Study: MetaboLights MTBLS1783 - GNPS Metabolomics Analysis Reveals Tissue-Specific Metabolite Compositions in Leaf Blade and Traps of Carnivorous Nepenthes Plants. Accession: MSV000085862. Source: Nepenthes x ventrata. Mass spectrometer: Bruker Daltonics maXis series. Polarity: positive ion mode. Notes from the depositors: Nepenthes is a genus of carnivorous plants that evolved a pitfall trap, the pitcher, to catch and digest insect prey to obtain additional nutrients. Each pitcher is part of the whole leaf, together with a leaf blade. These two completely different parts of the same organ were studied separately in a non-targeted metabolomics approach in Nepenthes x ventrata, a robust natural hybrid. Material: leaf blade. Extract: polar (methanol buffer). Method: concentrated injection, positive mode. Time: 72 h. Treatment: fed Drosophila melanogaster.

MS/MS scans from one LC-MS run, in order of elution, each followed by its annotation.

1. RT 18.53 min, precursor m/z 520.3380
520.3416/999 "C26H51NO7P+ (precursor)"
503.3354/64
502.3272/134 "C26H49NO6P+"
477.7116/68
418.0525/93
412.1010/76
359.0997/64
231.9220/74
185.0762/109
184.0721/851 "C5H15NO4P+"
137.1325/111 "C10H17+"
135.0848/68
133.1043/66
124.9985/227
113.9961/97
105.1128/91
104.1065/470 "C5H14NO+"
95.0850/72 "C7H11+"
87.0979/126
86.0965/196 "C5H12N+"
71.0732/60
69.0702/66 "C5H9+"
ID: lysophosphatidylcholine; LPC 18:2; C26H50NO7P; [M+H]+.

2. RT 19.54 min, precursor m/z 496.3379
496.3378/804 "C24H51NO7P+ (precursor)"
482.1660/128
478.3436/100
358.1483/70
226.0543/98
185.0793/80
184.0980/75
184.0739/796 "C5H15NO4P+"
177.1128/108
166.0618/258 "C5H13NO3P+"
133.0834/70
125.0763/83
125.0034/373
123.1128/123
111.0806/63 "C7H11O+"
105.1117/133
104.1065/999 "C5H14NO+"
86.0954/330 "C5H12N+"
71.0860/90 "C5H11+"
63.0853/63
57.0687/50
57.0413/98
ID: LPC 16:0, C24H50NO7P, [M+H]+; lysophosphatidylcholine by its class-specific fragments.

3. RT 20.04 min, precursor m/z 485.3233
485.3221/999 "C28H46NaO5+ (precursor)"
444.0702/92
322.2774/291
321.2771/182
319.2666/60
289.1997/87 "C15H29O5+"
253.9877/117
222.9150/80
219.0771/100
187.0361/690 "C9H8NaO3+"
142.1416/87
ID: Ion formula C28H46NaO5+; adduct and structure open. Another ion of the same compound would help confirm this.

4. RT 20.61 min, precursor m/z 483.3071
483.3086/999 "C28H44NaO5+ (precursor)"
481.2933/28
427.9409/37
384.8159/21
330.0320/54
321.2766/24
320.2638/122
320.0911/37
319.2606/647
281.1011/20
271.1712/26
192.1094/40
189.1115/27 "C9H17O4+"
187.0352/198 "C9H8NaO3+"
184.0751/39
139.0415/39
111.1148/29
93.0691/40 "C7H9+"
ID: Ion formula C28H44NaO5+; adduct and structure open. Another ion of the same compound would help confirm this.

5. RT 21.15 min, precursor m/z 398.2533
299.1748/58
239.1836/63
217.1625/65
183.1153/61
172.1476/121
171.1730/84 "C11H23O+"
171.1367/772 "C10H19O2+"
160.9723/72
153.1292/56
150.0633/101
149.0591/999 "C9H9O2+"
130.9996/63
127.1167/65
121.1002/78 "C9H13+"
105.0323/249 "C7H5O+"
98.8816/107
85.1018/65 "C6H13+"
79.0524/56
77.0379/55 "C6H5+"
73.0276/106 "C3H5O2+"
71.0854/85 "C5H11+"
57.0704/518 "C4H9+"
ID: Ion C21H36NO6+, likely [M+NH4]+ of C21H32O6; structure open. Class: Benzene and substituted derivatives.
Candidates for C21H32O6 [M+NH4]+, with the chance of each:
- 2-[2-[2-(2-ethylhexanoyloxy)ethoxy]ethoxy]ethyl benzoate, CCCCC(CC)C(=O)OCCOCCOCCOC(=O)c1ccccc1 0.47
- not listed 0.53

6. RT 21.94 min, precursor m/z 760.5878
760.5801/232 "C42H83NO8P+ (precursor)"
609.9924/21
588.6791/21
552.7899/36
394.1242/29
249.0561/25
187.0818/39
186.0726/28
185.0773/156
184.0725/999 "C5H15NO4P+"
166.0637/39
124.9970/68
104.1067/47 "C5H14NO+"
97.1095/52
86.0946/85
59.0500/54
ID: [M+H]+ of PC 34:1, C42H82NO8P; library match, given at the level the spectrum supports. Sum composition; the individual chains are not resolved. Class: phosphatidylcholine.

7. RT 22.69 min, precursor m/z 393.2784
300.2133/186
197.1303/286
195.1710/205
175.1484/184 "C13H19+"
172.1212/205
155.0838/286
151.1107/184 "C10H15O+"
149.0237/324
147.1159/270 "C11H15+"
145.1016/464 "C11H13+"
142.0771/246 "C11H10+•"
135.1147/254
134.1055/189
119.0852/519 "C9H11+"
107.0850/254 "C8H11+"
105.0692/999 "C8H9+"
95.0846/184 "C7H11+"
95.0496/324 "C6H7O+"
91.0542/467 "C7H7+"
83.0855/192 "C6H11+"
81.0689/221 "C6H9+"
55.0535/208 "C4H7+"
ID: Best ion formula, uncertain: C27H37O2+.

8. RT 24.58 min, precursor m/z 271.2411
215.1794/476 "C16H23+"
201.1619/418
175.1486/645 "C13H19+"
173.1328/383 "C13H17+"
161.1324/999 "C12H17+"
149.1316/462 "C11H17+"
137.1317/423 "C10H17+"
133.1014/559 "C10H13+"
123.1184/352
119.0857/552 "C9H11+"
117.0701/498 "C9H9+"
111.1166/501 "C8H15+"
109.1001/633 "C8H13+"
107.0855/364 "C8H11+"
105.0693/567 "C8H9+"
95.0855/818 "C7H11+"
93.0695/533 "C7H9+"
91.0539/352 "C7H7+"
81.0692/428 "C6H9+"
77.0377/425 "C6H5+"
69.0694/550 "C5H9+"
55.0532/887 "C4H7+"
ID: Ion formula C20H31+; adduct and structure open.

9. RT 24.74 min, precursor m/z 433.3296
398.3137/100
194.0886/100
191.0719/134
179.0661/81
167.0686/113
165.0593/80
153.0548/999 "C8H9O3+"
151.0385/109 "C8H7O3+"
149.0227/234 "C8H5O3+"
137.0589/168 "C8H9O2+"
119.0884/85
113.1329/86 "C8H17+"
108.0508/80
83.1000/97
83.0862/145 "C6H11+"
81.0682/151
71.0856/124 "C5H11+"
70.0721/81
69.0692/92 "C5H9+"
68.9268/89
57.0705/174 "C4H9+"
55.0547/83 "C4H7+"
ID: Ion formula C27H45O4+; adduct and structure open.

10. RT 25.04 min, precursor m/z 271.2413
271.2404/323 "C20H31+ (precursor)"
189.1627/206 "C14H21+"
163.1468/477 "C12H19+"
161.1325/422 "C12H17+"
159.1154/206
149.1331/484 "C11H17+"
147.1174/391 "C11H15+"
137.1321/999 "C10H17+"
135.1166/359 "C10H15+"
133.1003/511 "C10H13+"
123.1181/332
121.1004/418 "C9H13+"
109.1002/482 "C8H13+"
107.0865/328
105.0690/622 "C8H9+"
95.0852/974 "C7H11+"
93.0696/383 "C7H9+"
91.0543/385 "C7H7+"
81.0692/544 "C6H9+"
69.0699/310 "C5H9+"
67.0543/323 "C5H7+"
57.0710/255
ID: Ion formula C20H31+; adduct and structure open.

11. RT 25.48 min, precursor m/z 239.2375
177.1274/57
139.1454/100
126.9697/69
109.1007/97 "C8H13+"
105.0410/65
95.1011/67
95.0871/213
86.1043/89
85.1001/136 "C6H13+"
83.0866/250
82.0710/73
81.0691/266 "C6H9+"
79.0542/85 "C6H7+"
71.0862/745 "C5H11+"
69.0702/112 "C5H9+"
67.0555/152
57.9347/71
57.0700/999 "C4H9+"
55.0554/270
46.0360/67
45.0330/158 "C2H5O+"
ID: Ion formula C16H31O+; adduct and structure open.

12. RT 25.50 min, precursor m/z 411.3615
411.3597/999 "C29H47O+ (precursor)"
255.2125/298
254.2024/279 "C19H26+•"
239.1805/169
215.1790/163 "C16H23+"
189.1623/198 "C14H21+"
175.1480/204 "C13H19+"
161.1318/359 "C12H17+"
153.1266/210 "C10H17O+"
137.1335/161
135.1166/353 "C10H15+"
131.0848/210 "C10H11+"
121.0999/173 "C9H13+"
113.0956/198 "C7H13O+"
107.0849/614 "C8H11+"
97.1024/175
95.0858/330 "C7H11+"
93.0682/192
83.0857/267 "C6H11+"
81.0685/173
79.0543/179 "C6H7+"
71.0859/163 "C5H11+"
ID: Ion formula C29H47O+; adduct and structure open.

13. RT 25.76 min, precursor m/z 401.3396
401.3354/106
206.1278/58
192.1082/108
191.1581/95
191.1064/529 "C12H15O2+"
178.0924/84
177.0905/579 "C11H13O2+"
164.0782/107
163.0753/999 "C10H11O2+"
159.0815/75
155.1769/61
149.0952/55 "C10H13O+"
148.0509/52
145.0645/76 "C10H9O+"
138.0632/81
137.0831/67
137.0599/545 "C8H9O2+"
121.0642/124 "C8H9O+"
97.0278/95 "C5H5O2+"
85.1004/65 "C6H13+"
69.0709/99
57.0695/129 "C4H9+"
ID: Ion formula C27H45O2+; adduct and structure open.

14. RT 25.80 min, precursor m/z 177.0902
177.0907/666 "C11H13O2+ (precursor)"
162.0669/252 "C10H10O2+•"
150.0996/264
149.0967/999 "C10H13O+"
147.0437/428 "C9H7O2+"
137.0583/226
131.0846/143 "C10H11+"
121.1016/209 "C9H13+"
121.0654/480 "C8H9O+"
116.0741/138
115.0528/440
109.0637/202 "C7H9O+"
107.0844/102 "C8H11+"
107.0482/119 "C7H7O+"
105.0690/136 "C8H9+"
93.0820/102
91.0530/392 "C7H7+"
89.0398/100
83.0120/169 "C4H3O2+"
79.0537/195 "C6H7+"
78.0416/119
71.0497/105 "C4H7O+"
ID: Ion formula C11H13O2+; adduct and structure open.
Candidates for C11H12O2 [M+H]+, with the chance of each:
- 3-(4-methoxyphenyl)-2-methylprop-2-enal, COc1ccc(C=C(C)C=O)cc1 0.25
- 7-Methoxy-3,4-dihydro-1(2H)-naphthalenone, COc1ccc2c(c1)C(=O)CCC2 0.18
- 2-(furan-3-yl)-5-methylcyclopentene-1-carbaldehyde, CC1CCC(c2ccoc2)=C1C=O 0.04
- not listed 0.53

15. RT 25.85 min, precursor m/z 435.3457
435.3499/272 "C27H47O4+ (precursor)"
417.3315/92
377.1201/87
357.3534/118
239.0768/82
193.0861/81 "C11H13O3+"
177.0542/82 "C10H9O3+"
172.9884/84
153.0540/999 "C8H9O3+"
152.0490/76
123.1171/102 "C9H15+"
115.0940/86
105.0680/94
99.0615/107
97.0991/94
95.0879/94
81.0682/107
77.0396/72
64.9865/76 "HO4+"
57.0705/121 "C4H9+"
55.0538/82 "C4H7+"
45.0149/72
ID: Ion formula C27H47O4+; adduct and structure open.

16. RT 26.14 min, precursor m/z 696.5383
696.5414/344 "C40H74NO8+ (precursor)"
535.5112/61
518.4933/86 "C34H64NO2+"
517.4697/73
516.4802/151
280.2621/254 "C18H34NO+"
264.2629/74
263.2561/312
262.2534/999 "C18H32N+"
250.3153/66
250.2516/197 "C17H32N+"
233.2226/89
205.1948/96 "C15H25+"
145.0501/66 "C6H9O4+"
127.0402/75
96.0799/75 "C6H10N+"
94.0651/75 "C6H8N+"
93.0701/144 "C7H9+"
91.0556/85
83.0847/88 "C6H11+"
81.0697/109 "C6H9+"
80.0490/98 "C5H6N+"
ID: Ion C40H74NO8+, likely [M+H]+ of C40H73NO8; structure open. Class: Sphingolipids.

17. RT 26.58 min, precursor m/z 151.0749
151.0750/999 "C9H11O2+ (precursor)"
135.1019/90
134.0578/114
124.0865/150
123.0794/280 "C8H11O+"
121.0842/148
118.0637/87
109.0593/198
108.0558/435 "C7H8O+•"
107.0490/278 "C7H7O+"
105.0693/336 "C8H9+"
105.0430/266
103.0545/99 "C8H7+"
97.0689/87
95.0854/873 "C7H11+"
95.0508/97
93.0692/99 "C7H9+"
80.0494/114
77.0394/433 "C6H5+"
68.0437/160
67.0553/537
45.0336/133 "C2H5O+"
ID: Ion formula C9H11O2+; adduct and structure open.
Candidates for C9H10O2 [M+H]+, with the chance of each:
- 2-Ethyl-4-(2-furanyl)-2-propenal, CCC(C=O)=Cc1ccco1 0.23
- 5-ethyl-3-methylcyclohexa-3,5-diene-1,2-dione, CCC1=CC(=O)C(=O)C(C)=C1 0.07
- 2-(furan-3-ylmethylidene)butanal, CCC(C=O)=Cc1ccoc1 0.06
- not listed 0.64

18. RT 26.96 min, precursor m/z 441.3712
441.3735/572 "C30H49O2+ (precursor)"
423.3618/312 "C30H47O+"
203.1817/350
201.2346/178
201.1654/192
187.1500/274
149.1320/296 "C11H17+"
147.1159/260 "C11H15+"
145.1004/200 "C11H13+"
137.1316/235 "C10H17+"
135.1166/441 "C10H15+"
133.1027/172
123.1154/320
121.1003/753 "C9H13+"
119.0855/484 "C9H11+"
109.1016/380 "C8H13+"
107.0846/621 "C8H11+"
95.0851/999 "C7H11+"
93.0704/271 "C7H9+"
85.0643/205 "C5H9O+"
81.0708/238
67.0608/197
ID: Ion formula C30H49O2+; adduct and structure open.
